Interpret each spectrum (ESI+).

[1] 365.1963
185.0963;100 <C13H13O+ (loss of C7H16O5)>, 167.0857;85 <C13H11+ (loss of C7H18O6)>, 129.0700;54 <C10H9+>, 257.1176;32, 229.1227;25 <C15H17O2+ (loss of C5H12O4)>, 157.1014;21 <C12H13+>, 117.0911;19 <C6H13O2+>, 143.0857;14 <C11H11+>, 203.1068;14 <C13H15O2+ (loss of C7H14O4)>, 141.0700;14 <C11H9+>, 319.1907;8 <C19H27O4+ (loss of CH2O2)>, 183.0807;8 <C13H11O+ (loss of C7H18O5)>, 347.1862;7 <C20H27O5+ (loss of H2O)>, 213.0912;7, 275.1282;7 <C16H19O4+ (loss of C4H10O2)>, 195.0809;6 <C14H11O+ (loss of C6H18O5)>, 135.1016;6 <C6H15O3+>, 231.1019;5 <C14H15O3+ (loss of C6H14O3)>, 101.0598;4 <C5H9O2+>, 89.0599;4 <C4H9O2+>, 175.0757;4, 329.1748;4, 259.1335;3, 365.1960;3 <C20H29O6+ precursor>, 95.0857;3, 107.0856;3
Assignment: The ion is C20H29O6+. RT 522 s.

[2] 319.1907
129.0699;100 <C10H9+ (loss of C9H18O4)>, 167.0856;69 <C13H11+ (loss of C6H16O4)>, 319.1904;42 <C19H27O4+ precursor>, 301.1801;29 <C19H25O3+ (loss of H2O)>, 185.0963;18 <C13H13O+ (loss of C6H14O3)>, 145.1015;16 <C11H13+ (loss of C8H14O4)>, 141.0699;16 <C11H9+ (loss of C8H18O4)>, 283.1695;14 <C19H23O2+ (loss of 2 H2O)>, 121.1013;14 <C9H13+ (loss of C10H14O4)>, 107.0856;12 <C8H11+>, 133.1013;12 <C10H13+ (loss of C9H14O4)>, 119.0857;12 <C9H11+>, 301.2162;11, 101.0597;11 <C5H9O2+>, 157.1014;11 <C12H13+ (loss of C7H14O4)>, 95.0856;11 <C7H11+>, 105.0699;10 <C8H9+>, 93.0699;10 <C7H9+>, 109.1013;10 <C8H13+>, 171.1168;10 <C13H15+ (loss of C6H12O4)>, 259.1696;10 <C17H23O2+ (loss of C2H4O2)>, 163.1119;10 <C11H15O+ (loss of C8H12O3)>, 273.1852;10 <C18H25O2+ (loss of CH2O2)>, 185.1324;9 <C14H17+ (loss of C5H10O4)>, 81.0700;9 <C6H9+>, 159.1171;9 <C12H15+ (loss of C7H12O4)>, 287.1644;8 <C18H23O3+ (loss of CH4O)>, 213.1279;8 <C15H17O+ (loss of C4H10O3)>
Assignment: The ion is C19H27O4+. RT 523 s.

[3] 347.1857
185.0963;100 <C13H13O+ (loss of C7H14O4)>, 157.1014;68 <C12H13+ (loss of C8H14O5)>, 347.1850;65 <C20H27O5+ precursor>, 167.0856;54 <C13H11+ (loss of C7H16O5)>, 117.0912;52 <C6H13O2+>, 257.1176;47 <C16H17O3+ (loss of C4H10O2)>, 329.1750;37 <C20H25O4+ (loss of H2O)>, 129.0699;33 <C10H9+>, 283.1695;21 <C19H23O2+ (loss of CH2O2 + H2O)>, 301.1801;20 <C19H25O3+ (loss of CH2O2)>, 107.0857;19 <C8H11+>, 133.1014;19 <C10H13+>, 95.0857;19 <C7H11+>, 135.0806;19 <C9H11O+>, 93.0700;18 <C7H9+>, 171.1171;18 <C13H15+ (loss of C7H12O5)>, 329.2119;17, 161.0964;17 <C11H13O+ (loss of C9H14O4)>, 81.0702;17 <C6H9+>, 269.1539;17 <C18H21O2+ (loss of C2H6O3)>, 105.0701;17 <C8H9+>, 159.1171;17 <C12H15+ (loss of C8H12O5)>, 141.0701;16 <C11H9+>, 183.0811;15 <C13H11O+ (loss of C7H16O4)>, 311.1644;15 <C20H23O3+ (loss of 2 H2O)>, 109.1013;15 <C8H13+>, 109.0650;15 <C7H9O+>, 143.0856;15 <C11H11+>
Assignment: The ion is C20H27O5+. RT 524 s.

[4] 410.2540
129.0699;100 <C10H9+>, 375.1800;74, 393.1897;70, 357.2069;61 <C22H29O4+ (loss of 2 H2O + NH3)>, 203.1066;59 <C13H15O2+>, 185.0963;57 <C13H13O+>, 117.0912;55 <C6H13O2+>, 347.1851;51 <C20H27O5+ (loss of C2H9NO)>, 375.2186;50, 157.1010;44 <C12H13+>, 107.0857;42 <C8H11+>, 133.1014;40 <C10H13+>, 119.0856;39 <C9H11+>, 275.1277;39, 329.2119;37 <C21H29O3+ (loss of CH7NO3)>, 333.1700;37 <C19H25O5+ (loss of C3H11NO)>, 329.1747;36 <C20H25O4+ (loss of C2H11NO2)>, 343.1544;35, 93.0699;35 <C7H9+>, 297.1850;34 <C20H25O2+ (loss of C2H11NO4)>, 315.1591;34 <C19H23O4+ (loss of C3H13NO2)>, 159.1173;33 <C12H15+>, 135.0806;33 <C9H11O+>, 347.2206;32, 95.0856;32 <C7H11+>, 229.1230;32, 361.1650;32, 173.0966;31 <C12H13O+>
Assignment: Ion C22H36NO6+, likely [M+NH4]+ of C22H32O6; structure open. RT 526 s.

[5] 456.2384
143.0857;100 <C11H11+>, 171.0806;74 <C12H11O+>, 157.1015;44 <C12H13+>, 385.1801;40 <C26H25O3+ (loss of H9NO3)>, 357.1852;39 <C25H25O2+ (loss of CH9NO4)>, 403.1908;34 <C26H27O4+ (loss of 2 H2O + NH3)>, 185.0963;34 <C13H13O+>, 129.0700;26 <C10H9+>, 367.1696;25 <C26H23O2+ (loss of H11NO4)>, 159.0808;22 <C11H11O+>, 339.1746;21 <C25H23O+ (loss of CH11NO5)>, 245.1175;20 <C15H17O3+>, 171.1168;20 <C13H15+>, 225.0914;19 <C15H13O2+>, 227.1070;17 <C15H15O2+>, 155.0856;13 <C12H11+>, 347.1640;13 <C23H23O3+ (loss of C3H11NO3)>, 131.0858;13 <C10H11+>, 297.1639;13 <C23H21+ (loss of C3H13NO6)>, 287.1434;13, 211.0759;12 <C14H11O2+>, 145.1014;11 <C11H13+>, 223.0759;10 <C15H11O2+>, 421.1980;10, 117.0699;9 <C9H9+>, 91.0544;9 <C7H7+>, 181.1012;9 <C14H13+>, 203.1065;9 <C13H15O2+>
Assignment: Ion C26H34NO6+, likely [M+NH4]+ of C26H30O6; structure open. RT 526 s.

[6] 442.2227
171.0805;100 <C12H11O+>, 343.1695;42 <C24H23O2+ (loss of CH9NO4)>, 231.1017;29 <C14H15O3+>, 325.1588;27 <C24H21O+ (loss of CH11NO5)>, 143.0856;21 <C11H11+>, 213.0911;18 <C14H13O2+>, 185.0962;16 <C13H13O+>, 371.1642;12 <C25H23O3+ (loss of H9NO3)>, 353.1538;12 <C25H21O2+ (loss of H11NO4)>, 157.1013;12 <C12H13+>, 389.1747;11 <C25H25O4+ (loss of 2 H2O + NH3)>, 283.1482;10 <C22H19+ (loss of C3H13NO6)>, 159.0806;9 <C11H11O+>, 307.1486;7 <C24H19+ (loss of CH13NO6)>, 157.0650;7 <C11H9O+>, 145.1013;6 <C11H13+>, 195.0806;6 <C14H11O+>, 281.1325;5 <C22H17+ (loss of C3H15NO6)>, 129.0699;5 <C10H9+>, 201.0910;5 <C13H13O2+>, 91.0543;4, 361.1786;4, 155.0856;4, 145.0649;3, 141.0699;3, 297.1643;3, 105.0700;3, 131.0857;3
Assignment: Ion C25H32NO6+, likely [M+NH4]+ of C25H28O6; structure open. RT 526 s.

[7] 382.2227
129.0699;100 <C10H9+>, 185.0962;48 <C13H13O+ (loss of C7H19NO5)>, 117.0911;41 <C6H13O2+>, 203.1068;40 <C13H15O2+ (loss of C7H17NO4)>, 157.1014;28 <C12H13+>, 135.1016;23 <C6H15O3+>, 319.1905;19 <C19H27O4+ (loss of CH5NO2)>, 275.1280;18, 167.0856;16 <C13H11+>, 229.1226;13, 257.1174;12, 347.1855;12 <C20H27O5+ (loss of H2O + NH3)>, 175.0755;10 <C11H11O2+>, 101.0598;9 <C5H9O2+>, 365.1965;8 <C20H29O6+ (loss of NH3)>, 89.0598;6 <C4H9O2+>, 231.1019;6, 213.0912;4, 131.0856;3, 249.1122;3, 301.1804;3, 143.0857;3, 329.1756;3
Assignment: Ion C20H32NO6+, likely [M+NH4]+ of C20H28O6; structure open. RT 527 s.

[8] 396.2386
347.1857;100 <C20H27O5+ (loss of CH7NO)>, 221.1538;21 <C14H21O2+ (loss of C7H13NO4)>, 159.1170;13 <C12H15+>, 121.1012;11 <C9H13+>, 247.1330;10 <C15H19O3+ (loss of C6H15NO3)>, 229.1226;9, 245.1539;9 <C16H21O2+ (loss of C5H13NO4)>, 201.1275;7 <C14H17O+ (loss of C7H17NO5)>, 205.1225;7 <C13H17O2+ (loss of C8H17NO4)>, 287.1645;7 <C18H23O3+ (loss of C3H11NO3)>, 361.2009;7 <C21H29O5+ (loss of H2O + NH3)>, 161.1327;6 <C12H17+>, 259.1695;6 <C17H23O2+ (loss of C4H11NO4)>, 241.1588;5, 329.1743;5 <C20H25O4+ (loss of CH9NO2)>, 269.1541;5 <C18H21O2+ (loss of C3H13NO4)>, 305.1739;4, 133.1011;4, 231.1019;4, 227.1430;3, 145.1013;3, 187.1119;3, 157.1013;3
Assignment: Ion C21H34NO6+, likely [M+NH4]+ of C21H30O6; structure open. RT 527 s.

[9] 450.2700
215.1277;100 <C11H19O4+>, 111.0440;86 <C6H7O2+>, 143.0702;77 <C7H11O3+>, 161.0807;66 <C7H13O4+>, 129.0545;48 <C6H9O3+>, 201.1120;41 <C10H17O4+>, 101.0597;23 <C5H9O2+>, 115.0753;22 <C6H11O2+>, 183.1015;20 <C10H15O3+>, 147.0650;17 <C6H11O4+>, 83.0492;10 <C5H7O+>, 361.1855;8 <C17H29O8+ (loss of C4H11NO)>, 97.0648;5 <C6H9O+>, 233.1382;4 <C11H21O5+>
Assignment: Ion C21H40NO9+, likely [M+NH4]+ of C21H36O9; structure open. RT 531 s.

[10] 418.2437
201.1122;100 <C10H17O4+>, 129.0547;47 <C6H9O3+>, 111.0441;43 <C6H7O2+>, 147.0653;28 <C6H11O4+>, 401.2223;27, 183.1019;25 <C10H15O3+>, 101.0599;20 <C5H9O2+>, 89.0599;17 <C4H9O2+>, 99.0441;13 <C5H7O2+>, 329.1595;9 <C16H25O7+ (loss of C4H11NO)>, 383.1800;9, 133.1012;9 <C10H13+>, 93.0701;8 <C7H9+>, 107.0857;8 <C8H11+>, 299.2589;7 <C18H35O3+ (loss of C2HNO5)>, 109.1012;7 <C8H13+>, 151.0965;7 <C6H15O4+>, 119.0856;7 <C9H11+>, 105.0699;6 <C8H9+>, 319.2838;6, 95.0853;6 <C7H11+>, 83.0494;6 <C5H7O+>, 109.0650;6 <C7H9O+>, 355.1909;6, 255.1598;5 <C14H23O4+ (loss of C6H13NO4)>, 281.2482;5 <C18H33O2+ (loss of C2H3NO6)>, 135.0808;5 <C9H11O+>, 145.1015;5 <C11H13+>
Assignment: The ion is C20H36NO8+. RT 532 s.

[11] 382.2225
129.0699;100 <C10H9+>, 157.1013;33 <C12H13+>, 117.0910;28 <C6H13O2+>, 203.1066;26 <C13H15O2+ (loss of C7H17NO4)>, 185.0961;24 <C13H13O+ (loss of C7H19NO5)>, 275.1279;20, 319.1905;18 <C19H27O4+ (loss of CH5NO2)>, 101.0598;13 <C5H9O2+>, 135.1016;12 <C6H15O3+>, 229.1225;7, 175.0754;5 <C11H11O2+>, 89.0598;4, 257.1173;3
Assignment: Ion C20H32NO6+, likely [M+NH4]+ of C20H28O6; structure open. RT 533 s.

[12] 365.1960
129.0699;100 <C10H9+>, 157.1014;30 <C12H13+>, 117.0911;19 <C6H13O2+>, 185.0962;17 <C13H13O+ (loss of C7H16O5)>, 203.1067;13 <C13H15O2+ (loss of C7H14O4)>, 101.0598;13 <C5H9O2+>, 135.1016;9 <C6H15O3+>, 275.1280;8 <C16H19O4+ (loss of C4H10O2)>, 89.0598;5 <C4H9O2+>, 213.0911;4, 167.0856;3, 175.0755;3, 229.1226;3, 257.1175;3
Assignment: Ion C20H29O6+, likely [M+H]+ of C20H28O6; structure open. RT 533 s.

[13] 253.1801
85.0650;100 <C5H9O+ (loss of C10H16O2)>, 113.0598;43 <C6H9O2+ (loss of C9H16O)>, 93.0700;35 <C7H9+ (loss of C8H16O3)>, 221.1539;34 <C14H21O2+ (loss of CH4O)>, 203.1433;29 <C14H19O+ (loss of CH6O2)>, 177.1276;24 <C12H17O+ (loss of C3H8O2)>, 105.0700;22 <C8H9+ (loss of C7H16O3)>, 185.1326;20 <C14H17+ (loss of CH8O3)>, 107.0856;19 <C8H11+ (loss of C7H14O3)>, 175.1483;19 <C13H19+ (loss of C2H6O3)>, 159.1171;17 <C12H15+ (loss of C3H10O3)>, 119.0856;17 <C9H11+ (loss of C6H14O3)>, 147.1170;16 <C11H15+ (loss of C4H10O3)>, 133.1013;15 <C10H13+ (loss of C5H12O3)>, 95.0856;14 <C7H11+ (loss of C8H14O3)>, 81.0701;14 <C6H9+ (loss of C9H16O3)>, 161.1326;12 <C12H17+ (loss of C3H8O3)>, 235.1695;12 <C15H23O2+ (loss of H2O)>, 121.1012;12 <C9H13+ (loss of C6H12O3)>, 83.0858;11 <C6H11+ (loss of C9H14O3)>, 143.0857;11, 111.0805;11 <C7H11O+ (loss of C8H14O2)>, 145.1013;9, 217.1590;9 <C15H21O+ (loss of 2 H2O)>, 109.1013;8 <C8H13+ (loss of C7H12O3)>, 135.1169;7 <C10H15+ (loss of C5H10O3)>, 149.1327;7 <C11H17+ (loss of C4H8O3)>, 121.0649;7 <C8H9O+ (loss of C7H16O2)>
Assignment: Ion C15H25O3+, likely [M+H]+ of C15H24O3; structure open. RT 538 s.

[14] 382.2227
129.0700;100 <C10H9+>, 157.1015;36 <C12H13+>, 117.0912;34 <C6H13O2+>, 185.0963;33 <C13H13O+ (loss of C7H19NO5)>, 203.1069;27 <C13H15O2+ (loss of C7H17NO4)>, 319.1906;27 <C19H27O4+ (loss of CH5NO2)>, 347.1859;24 <C20H27O5+ (loss of H2O + NH3)>, 275.1281;21, 365.1960;15 <C20H29O6+ (loss of NH3)>, 101.0599;15 <C5H9O2+>, 135.1017;13 <C6H15O3+>, 229.1227;12, 171.0807;10 <C12H11O+>, 301.1803;10 <C19H25O3+ (loss of CH7NO3)>, 287.1647;9 <C18H23O3+ (loss of C2H9NO3)>, 329.1748;8 <C20H25O4+ (loss of 2 H2O + NH3)>, 269.1538;8 <C18H21O2+ (loss of C2H11NO4)>, 257.1180;7, 213.0916;7, 333.1695;7 <C19H25O5+ (loss of CH7NO)>, 365.2343;6, 305.1753;6 <C18H25O4+ (loss of C2H7NO2)>, 159.1169;6 <C12H15+>, 315.1592;6 <C19H23O4+ (loss of CH9NO2)>, 133.1012;6 <C10H13+>, 167.0858;5 <C13H11+>, 143.0858;5 <C11H11+>, 95.0856;5 <C7H11+>
Assignment: Ion C20H32NO6+, likely [M+NH4]+ of C20H28O6; structure open. RT 539 s.

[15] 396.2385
143.0856;100 <C11H11+>, 217.1225;29 <C14H17O2+ (loss of C7H17NO4)>, 289.1435;27, 215.1069;14 <C14H15O2+ (loss of C7H19NO4)>, 135.1016;13 <C6H15O3+>, 117.0910;12 <C6H13O2+>, 175.0754;6 <C11H11O2+>, 89.0598;3
Assignment: Ion C21H34NO6+, likely [M+NH4]+ of C21H30O6; structure open. RT 540 s.

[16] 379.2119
143.0858;100 <C11H11+>, 217.1228;15 <C14H17O2+ (loss of C7H14O4)>, 215.1071;13 <C14H15O2+ (loss of C7H16O4)>, 289.1439;12 <C17H21O4+ (loss of C4H10O2)>, 135.1017;7 <C6H15O3+>, 117.0912;7 <C6H13O2+>, 175.0756;7 <C11H11O2+>
Assignment: Ion C21H31O6+, likely [M+H]+ of C21H30O6; structure open. RT 541 s.

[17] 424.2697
101.0598;100 <C5H9O2+>, 100.0759;68, 389.1935;56, 361.2014;45 <C21H29O5+ (loss of C2H9NO)>, 133.1013;41 <C10H13+>, 407.2076;41, 375.1804;39, 187.1485;36 <C14H19+>, 159.1172;36 <C12H15+>, 389.2431;34, 287.1653;34, 371.2234;33, 329.1748;33 <C20H25O4+ (loss of C3H13NO2)>, 157.1016;32 <C12H13+>, 121.1013;31 <C9H13+>, 107.0859;31 <C8H11+>, 109.1013;30 <C8H13+>, 95.0857;29 <C7H11+>, 171.1170;28 <C13H15+>, 93.0698;27 <C7H9+>, 245.1901;27 <C17H25O+ (loss of C6H13NO5)>, 347.1853;27 <C20H27O5+ (loss of C3H11NO)>, 285.1852;26, 343.1905;25 <C21H27O4+ (loss of C2H11NO2)>, 283.1695;25, 143.0861;25 <C11H11+>, 119.0858;25 <C9H11+>, 159.0804;24 <C11H11O+>
Assignment: The ion is C23H38NO6+. RT 542 s.

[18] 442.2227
371.1647;100 <C25H23O3+ (loss of H9NO3)>, 211.0757;85 <C14H11O2+>, 389.1751;67 <C25H25O4+ (loss of 2 H2O + NH3)>, 353.1541;38 <C25H21O2+ (loss of H11NO4)>, 223.0757;37 <C15H11O2+>, 171.0806;31 <C12H11O+>, 183.0807;31 <C13H11O+>, 361.1795;25 <C24H25O3+ (loss of CH7NO3)>, 131.0858;23 <C10H11+>, 105.0700;23 <C8H9+>, 159.0807;22 <C11H11O+>, 214.2531;19, 293.1162;19, 145.1014;19 <C11H13+>, 325.1591;17 <C24H21O+ (loss of CH11NO5)>, 225.0915;14 <C15H13O2+>, 343.1688;14 <C24H23O2+ (loss of CH9NO4)>, 143.0857;14 <C11H11+>, 157.0649;13 <C11H9O+>, 197.0963;13 <C14H13O+>, 199.0754;13 <C13H11O2+>, 91.0544;11 <C7H7+>, 335.1434;10, 265.1225;10 <C18H17O2+ (loss of C7H15NO4)>, 173.0962;9 <C12H13O+>, 213.0912;9 <C14H13O2+>, 185.0963;9 <C13H13O+>, 269.1327;8
Assignment: Ion C25H32NO6+, likely [M+NH4]+ of C25H28O6; structure open. RT 542 s.

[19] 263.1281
185.0962;100 <C13H13O+ (loss of C2H6O3)>, 213.0911;80 <C14H13O2+ (loss of CH6O2)>, 157.1014;52 <C12H13+ (loss of C3H6O4)>, 143.0857;35 <C11H11+ (loss of C4H8O4)>, 171.0806;31 <C12H11O+ (loss of C3H8O3)>, 231.1018;29 <C14H15O3+ (loss of CH4O)>, 129.0699;17 <C10H9+ (loss of C5H10O4)>, 217.1226;6 <C14H17O2+ (loss of CH2O2)>, 203.1067;5 <C13H15O2+ (loss of C2H4O2)>, 167.0856;4 <C13H11+ (loss of C2H8O4)>
Assignment: The ion is C15H19O4+. RT 543 s.

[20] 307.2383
289.2277;100 <C18H29N2O+ (loss of H2O)>, 307.2385;58 <C18H31N2O2+ precursor>, 261.2328;24 <C17H29N2+ (loss of CH2O2)>
Assignment: The ion is C18H31N2O2+. RT 543 s.

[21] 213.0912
213.0911;100 <C14H13O2+ precursor>, 171.0807;76 <C12H11O+ (loss of C2H2O)>, 185.0963;39 <C13H13O+ (loss of CO)>, 157.1014;21 <C12H13+ (loss of C2O2)>, 135.1169;15, 143.0857;15 <C11H11+ (loss of C3H2O2)>, 93.0700;11 <C7H9+ (loss of C7H4O2)>, 107.0856;11, 94.0654;9, 121.1014;9, 95.0856;8, 81.0701;7 <C6H9+ (loss of C8H4O2)>, 109.1014;7, 171.1160;7, 167.0854;6 <C13H11+ (loss of CH2O2)>, 195.1172;6, 97.0648;6 <C6H9O+ (loss of C8H4O)>, 153.1279;5, 149.0964;5, 129.0699;5 <C10H9+ (loss of C4H4O2)>, 127.0757;5, 185.1320;5, 111.0808;5, 88.0758;5, 195.1379;5, 79.0544;4 <C6H7+ (loss of C8H6O2)>, 153.0910;4, 135.0805;4
Assignment: The ion is C14H13O2+. RT 544 s.

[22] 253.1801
127.0755;100 <C7H11O2+ (loss of C8H14O)>, 95.0492;94 <C6H7O+ (loss of C9H18O2)>, 203.1797;21, 121.1013;20 <C9H13+ (loss of C6H12O3)>, 107.0856;18 <C8H11+ (loss of C7H14O3)>, 95.0856;18 <C7H11+ (loss of C8H14O3)>, 193.1222;14 <C12H17O2+ (loss of C3H8O)>, 81.0701;14 <C6H9+ (loss of C9H16O3)>, 133.1013;13 <C10H13+ (loss of C5H12O3)>, 105.0700;13 <C8H9+ (loss of C7H16O3)>, 93.0699;12 <C7H9+ (loss of C8H16O3)>, 119.0857;12 <C9H11+ (loss of C6H14O3)>, 147.1169;12 <C11H15+ (loss of C4H10O3)>, 87.0442;12 <C4H7O2+ (loss of C11H18O)>, 235.1696;11 <C15H23O2+ (loss of H2O)>, 109.1013;11 <C8H13+ (loss of C7H12O3)>, 85.0649;11 <C5H9O+ (loss of C10H16O2)>, 203.1434;11 <C14H19O+ (loss of CH6O2)>, 221.1539;11 <C14H21O2+ (loss of CH4O)>, 159.1170;11 <C12H15+ (loss of C3H10O3)>, 185.1325;10 <C14H17+ (loss of CH8O3)>, 161.1327;10 <C12H17+ (loss of C3H8O3)>, 177.1640;9 <C13H21+ (loss of C2H4O3)>, 175.1484;9 <C13H19+ (loss of C2H6O3)>, 145.1014;8, 109.0650;8 <C7H9O+ (loss of C8H16O2)>, 137.0962;8 <C9H13O+ (loss of C6H12O2)>, 135.1169;8 <C10H15+ (loss of C5H10O3)>
Assignment: Ion C15H25O3+, likely [M+H]+ of C15H24O3; structure open. RT 544 s.

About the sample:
Source given for the study: environmental samples
Instrument: Q Exactive
Study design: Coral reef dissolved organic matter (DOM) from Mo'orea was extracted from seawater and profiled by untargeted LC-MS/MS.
Material: seawater DOM (PPL extract)
Setting: coral reef, Mo'orea
Method: Q Exactive LC-MS/MS, PPL extract
Dataset: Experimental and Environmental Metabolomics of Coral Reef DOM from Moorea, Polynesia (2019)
